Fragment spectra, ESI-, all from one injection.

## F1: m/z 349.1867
59.014 999 C2H3O2-
71.014 606 C3H3O2-
73.029 74 C3H5O2-
83.014 43 C4H3O2-
85.030 172 C4H5O2-
87.009 63 C3H3O3-
89.024 440 C3H5O3-
95.014 39
96.960 66
99.009 43 C4H3O3-
101.024 455 C4H5O3-
113.024 222 C5H5O3-
119.035 174 C4H7O4-
143.108 38
161.045 132 C6H9O5-
169.123 111 C10H17O2-
187.134 41 C10H19O3-
349.187 855 C16H29O8- (precursor)
-> Composition C16H29O8-; not identified further. Confidence 1.00. CE 27.5.

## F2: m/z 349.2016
139.004 101
140.840 37
159.206 44
162.840 45
245.191 60 C17H25O-
277.218 77 C18H29O2-
307.191 523 C18H27O4-
321.208 106 C19H29O4-
349.202 999 C20H29O5- (precursor)
-> Composition C20H29O5-; not identified further. Confidence 0.97. CE 27.5.

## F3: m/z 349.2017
109.029 18 C6H5O2-
110.037 66 C6H6O2-•
123.009 12
125.024 16 C6H5O3-
137.024 19 C7H5O3-
138.032 89 C7H6O3-•
141.019 8 C6H5O4-
151.040 12 C8H7O3-
165.019 7 C8H5O4-
166.027 73 C8H6O4-•
179.035 67 C9H7O4-
180.042 13 C9H8O4-•
193.051 15 C10H9O4-
198.017 8
303.161 20 C18H23O4-
321.207 60 C19H29O4-
331.192 8 C20H27O4-
349.202 999 C20H29O5- (precursor)
-> Composition C20H29O5-; not identified further. Confidence 1.00. CE 27.5.

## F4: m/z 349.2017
78.011 23
79.019 23 C5H3O-
111.009 56 C5H3O3-
124.988 35
139.003 97
141.019 340 C6H5O4-
265.146 25
265.217 32 C17H29O2-
277.216 55
277.253 52
303.197 33 C19H27O3-
305.213 28 C19H29O3-
305.247 256
307.191 295 C18H27O4-
321.207 168 C19H29O4-
322.209 22
331.190 54
349.201 999 C20H29O5- (precursor)
-> Composition C20H29O5-; not identified further. Confidence 1.00. CE 27.5.

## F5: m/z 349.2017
55.019 27
96.022 26
111.009 35 C5H3O3-
124.017 56
124.988 30
125.996 34
139.004 121
152.012 66
237.150 49 C14H21O3-
245.191 45 C17H25O-
265.144 838 C15H21O4-
265.218 23
277.181 32
277.217 40 C18H29O2-
307.191 483 C18H27O4-
308.195 47
321.207 174 C19H29O4-
349.202 999 C20H29O5- (precursor)
-> Composition C20H29O5-; not identified further. Confidence 1.00. CE 27.5.

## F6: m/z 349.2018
55.019 10 C3H3O-
109.029 26 C6H5O2-
110.037 75 C6H6O2-•
123.009 28
124.017 11 C6H4O3-•
125.024 18 C6H5O3-
137.025 19 C7H5O3-
138.032 101 C7H6O3-•
139.113 8 C9H15O-
142.027 7
151.040 7 C8H7O3-
166.027 58 C8H6O4-•
179.035 27 C9H7O4-
180.043 18 C9H8O4-•
265.144 17 C15H21O4-
321.207 97 C19H29O4-
322.213 10
349.202 999 C20H29O5- (precursor)
-> Composition C20H29O5-; not identified further. Confidence 1.00. CE 27.5.

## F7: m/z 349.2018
55.019 23 C3H3O-
57.034 20 C3H5O-
79.019 25 C5H3O-
81.034 32 C5H5O-
111.008 34 C5H3O3-
124.988 17
125.024 30 C6H5O3-
139.004 98
140.012 23
141.019 418 C6H5O4-
245.192 27 C17H25O-
265.147 20
277.217 24 C18H29O2-
305.212 45 C19H29O3-
307.191 299 C18H27O4-
308.195 25
321.207 101 C19H29O4-
349.202 999 C20H29O5- (precursor)
-> Composition C20H29O5-; not identified further. Confidence 1.00. CE 27.5.

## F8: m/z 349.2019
95.014 58 C5H3O2-
109.030 18 C6H5O2-
110.001 18
123.009 430
124.018 30
137.024 140 C7H5O3-
151.004 28
152.012 14
165.019 206 C8H5O4-
166.023 12
179.071 19 C10H11O3-
193.087 40 C11H13O3-
207.102 15
221.081 19 C12H13O4-
247.133 23 C15H19O3-
306.183 14
334.178 67 C19H26O5-•
349.202 999 C20H29O5- (precursor)
-> Composition C20H29O5-; not identified further. Confidence 1.00. CE 27.5.

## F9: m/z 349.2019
95.014 51 C5H3O2-
109.029 31 C6H5O2-
123.009 402
124.017 47 C6H4O3-•
137.024 120 C7H5O3-
141.019 34 C6H5O4-
151.003 33
152.011 16
165.019 198 C8H5O4-
179.071 20 C10H11O3-
193.087 61 C11H13O3-
207.102 35 C12H15O3-
221.082 18 C12H13O4-
306.183 20
307.192 35 C18H27O4-
321.207 18 C19H29O4-
334.178 62 C19H26O5-•
349.202 999 C20H29O5- (precursor)
-> Composition C20H29O5-; not identified further. Confidence 1.00. CE 27.5.

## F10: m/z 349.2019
55.019 39 C3H3O-
59.014 24 C2H3O2-
78.011 32
122.037 24
123.045 73 C7H7O2-
124.988 29
125.996 35
139.004 111
165.055 29 C9H9O3-
221.192 24 C15H25O-
245.191 46 C17H25O-
277.181 25 C17H25O3-
277.217 59 C18H29O2-
279.197 23 C17H27O3-
307.191 541 C18H27O4-
308.195 57
321.207 154 C19H29O4-
349.202 999 C20H29O5- (precursor)
-> Composition C20H29O5-; not identified further. Confidence 1.00. CE 27.5.

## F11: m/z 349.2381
96.022 33 C5H4O2-•
96.960 25
122.135 25
124.017 64 C6H4O3-•
152.011 72 C7H4O4-•
165.019 37 C8H5O4-
252.877 31
321.244 54 C20H33O3-
349.239 999 C21H33O4- (precursor)
-> Composition C21H33O4-; not identified further. Confidence 1.00. CE 27.5.

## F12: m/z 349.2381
59.014 13 C2H3O2-
61.988 10
69.937 19
81.035 22 C5H5O-
85.066 10
122.037 16
123.045 12 C7H7O2-
193.160 23 C13H21O-
221.154 13
235.170 20 C15H23O2-
263.165 259 C16H23O3-
263.237 10
264.169 20
265.143 16
319.228 34 C20H31O3-
331.228 23 C21H31O3-
347.223 60
349.238 999 C21H33O4- (precursor)
-> Composition C21H33O4-; not identified further. Confidence 1.00. CE 27.5.

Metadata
Species named by the depositors: Ardisia japonica
Acquired on: Q Exactive
Title: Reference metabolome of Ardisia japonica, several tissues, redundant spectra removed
